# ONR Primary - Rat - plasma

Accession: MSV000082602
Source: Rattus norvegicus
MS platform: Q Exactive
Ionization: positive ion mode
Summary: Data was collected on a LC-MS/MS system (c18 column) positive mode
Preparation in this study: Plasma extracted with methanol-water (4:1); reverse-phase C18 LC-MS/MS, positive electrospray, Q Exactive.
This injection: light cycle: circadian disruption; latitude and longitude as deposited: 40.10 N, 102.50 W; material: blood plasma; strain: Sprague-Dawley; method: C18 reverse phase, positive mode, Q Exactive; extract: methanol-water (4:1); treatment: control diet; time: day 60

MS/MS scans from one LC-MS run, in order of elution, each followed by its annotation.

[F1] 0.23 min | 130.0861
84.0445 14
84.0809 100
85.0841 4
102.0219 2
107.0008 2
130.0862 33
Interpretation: The ion is C6H12NO2+.
Peak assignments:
- 130.0862 = C6H12NO2+ precursor
- 84.0809 = C5H10N+
- 84.0445 = C4H6NO+

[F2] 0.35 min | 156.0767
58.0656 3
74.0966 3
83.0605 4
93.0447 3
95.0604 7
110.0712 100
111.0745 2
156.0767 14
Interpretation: Neutral formula C6H9N3O2 ([M+H]+); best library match histidine, SMILES NC(Cc1cnc[nH]1)C(=O)O. Isomers are not excluded.
Peak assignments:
- 156.0767 = C6H10N3O2+ precursor
- 110.0712 = C5H8N3+ histidine immonium
- 95.0604 = C5H7N2+
- 93.0447 = C5H5N2+
- 83.0605 = C4H7N2+ (piece *Cc1cnc[nH]1)

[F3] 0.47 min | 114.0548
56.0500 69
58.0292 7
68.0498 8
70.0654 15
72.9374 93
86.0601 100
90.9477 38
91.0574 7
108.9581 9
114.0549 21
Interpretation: The ion is C5H8NO2+.
Peak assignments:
- 114.0549 = C5H8NO2+ precursor
- 86.0601 = C4H8NO+
- 70.0654 = C4H8N+
- 68.0498 = C4H6N+
- 58.0292 = C2H4NO+
- 56.0500 = C3H6N+

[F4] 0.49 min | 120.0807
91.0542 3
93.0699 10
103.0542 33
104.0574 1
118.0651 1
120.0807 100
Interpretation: The ion is C8H10N+.
Peak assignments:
- 120.0807 = C8H10N+ precursor
- 103.0542 = C8H7+
- 93.0699 = C7H9+
- 91.0542 = C7H7+

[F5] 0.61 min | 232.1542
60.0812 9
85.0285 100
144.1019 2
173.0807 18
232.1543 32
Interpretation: The ion is C11H22NO4+. Class: Fatty Acyls.
Peak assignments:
- 232.1543 = C11H22NO4+ precursor
- 173.0807 = C8H13O4+
- 85.0285 = C4H5O2+
- 60.0812 = C3H10N+

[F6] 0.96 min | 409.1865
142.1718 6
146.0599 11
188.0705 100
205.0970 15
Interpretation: The ion is C22H25N4O4+.
Peak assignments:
- 205.0970 = C11H13N2O2+
- 188.0705 = C11H10NO2+
- 146.0599 = C9H8NO+
Candidates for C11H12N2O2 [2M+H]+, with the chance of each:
- 30% Tryptophan, NC(Cc1c[nH]c2ccccc12)C(=O)O
- 70% none of these

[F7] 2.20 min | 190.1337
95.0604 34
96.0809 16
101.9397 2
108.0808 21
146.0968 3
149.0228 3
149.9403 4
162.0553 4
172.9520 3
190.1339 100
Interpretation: Likely formula C11H15N3 ([M+H]+, ion C11H16N3+).
Peak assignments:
- 190.1339 = C11H16N3+ precursor
- 146.0968 = C10H12N+
- 108.0808 = C7H10N+
- 96.0809 = C6H10N+
- 95.0604 = C5H7N2+
Candidates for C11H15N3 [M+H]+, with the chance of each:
- 41% 5-[2-(2,5-dimethylpyrrol-1-yl)ethyl]-1H-imidazole, Cc1ccc(C)n1CCc1cnc[nH]1
- 59% none of these

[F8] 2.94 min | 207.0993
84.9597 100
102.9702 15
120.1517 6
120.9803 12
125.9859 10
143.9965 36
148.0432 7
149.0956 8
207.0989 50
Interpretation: No confident match or formula.

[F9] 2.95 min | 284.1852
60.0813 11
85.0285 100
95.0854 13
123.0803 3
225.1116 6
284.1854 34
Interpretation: Lipid: CAR 8:2 (C15H25NO4, [M+H]+).
Peak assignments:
- 284.1854 = C15H26NO4+ precursor
- 225.1116 = C12H17O4+
- 95.0854 = C7H11+
- 85.0285 = C4H5O2+
- 60.0813 = C3H10N+

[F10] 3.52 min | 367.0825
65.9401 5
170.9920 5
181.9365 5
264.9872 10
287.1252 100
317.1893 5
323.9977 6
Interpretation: Unknown.

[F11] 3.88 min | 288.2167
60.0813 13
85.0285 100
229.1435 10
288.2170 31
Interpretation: The ion is C15H30NO4+. Class: Fatty Acyls.
Peak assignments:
- 288.2170 = C15H30NO4+ precursor
- 229.1435 = C12H21O4+
- 85.0285 = C4H5O2+
- 60.0813 = C3H10N+

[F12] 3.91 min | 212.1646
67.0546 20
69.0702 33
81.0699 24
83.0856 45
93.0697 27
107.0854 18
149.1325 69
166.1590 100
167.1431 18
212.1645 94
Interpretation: The ion is C12H22NO2+.
Peak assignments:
- 212.1645 = C12H22NO2+ precursor
- 167.1431 = C11H19O+
- 166.1590 = C11H20N+
- 149.1325 = C11H17+
- 107.0854 = C8H11+
- 93.0697 = C7H9+
- 83.0856 = C6H11+
- 81.0699 = C6H9+
- 69.0702 = C5H9+
- 67.0546 = C5H7+
